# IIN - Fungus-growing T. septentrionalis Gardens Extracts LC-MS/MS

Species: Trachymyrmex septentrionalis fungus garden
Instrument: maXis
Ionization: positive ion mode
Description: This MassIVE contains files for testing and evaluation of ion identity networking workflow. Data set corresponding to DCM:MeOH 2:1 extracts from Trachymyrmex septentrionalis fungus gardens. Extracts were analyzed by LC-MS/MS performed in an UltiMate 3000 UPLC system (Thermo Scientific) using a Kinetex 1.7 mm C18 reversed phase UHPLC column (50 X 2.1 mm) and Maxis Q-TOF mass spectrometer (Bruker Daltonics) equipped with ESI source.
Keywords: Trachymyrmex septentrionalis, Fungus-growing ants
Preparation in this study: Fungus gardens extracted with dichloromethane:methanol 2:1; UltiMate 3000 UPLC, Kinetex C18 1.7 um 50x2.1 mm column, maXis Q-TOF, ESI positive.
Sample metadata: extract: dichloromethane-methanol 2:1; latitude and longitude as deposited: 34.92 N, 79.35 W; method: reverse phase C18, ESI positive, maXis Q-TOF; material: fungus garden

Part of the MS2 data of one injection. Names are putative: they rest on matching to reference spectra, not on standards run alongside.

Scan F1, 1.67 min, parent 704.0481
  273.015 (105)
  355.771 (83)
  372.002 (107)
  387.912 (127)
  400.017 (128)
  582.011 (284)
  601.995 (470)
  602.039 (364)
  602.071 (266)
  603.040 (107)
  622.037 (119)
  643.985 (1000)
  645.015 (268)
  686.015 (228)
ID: C18H21F3N3O23+ fits the precursor and fragments; [M+H]+ of C18H20F3N3O23. Structure not assigned.
Annotated peaks: 645.015 = C16H16F3N2O22+ loss of C2H5NO | 643.985 = C16H13F3NO23+ loss of C2H8N2

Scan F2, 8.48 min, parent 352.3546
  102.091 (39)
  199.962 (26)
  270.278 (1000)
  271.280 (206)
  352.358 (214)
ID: C23H46NO+; most likely C23H45NO as [M+H]+. No structure assigned.
Candidates for C23H45NO [M+H]+, with the chance of each: N-cyclohexylheptadecanamide, CCCCCCCCCCCCCCCCC(=O)NC1CCCCC1, p=0.25 | CCCCCCCCCCCCCCCC(=O)N(C)C1CCCCC1 (in silico), p=0.04 | none of these, p=0.71
Annotated peaks: 352.358 = C23H46NO+ (precursor) | 270.278 = C17H36NO+ loss of C6H10

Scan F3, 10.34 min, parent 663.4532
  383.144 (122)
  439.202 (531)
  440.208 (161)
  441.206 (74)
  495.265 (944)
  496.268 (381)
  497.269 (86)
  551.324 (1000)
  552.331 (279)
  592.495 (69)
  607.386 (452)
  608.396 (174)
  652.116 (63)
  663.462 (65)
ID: C42H63O4P, [M+H]+: Tris(2,4-di-tert-butylphenyl)phosphate or an isomer (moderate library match). CC(C)(C)c1ccc(OP(=O)(Oc2ccc(C(C)(C)C)cc2C(C)(C)C)Oc2ccc(C(C)(C)C)cc2C(C)(C)C)c(C(C)(C)C)c1.
Annotated peaks: 551.324 = C34H48O4P+ | 495.265 = C30H40O4P+ | 439.202 = C26H32O4P+
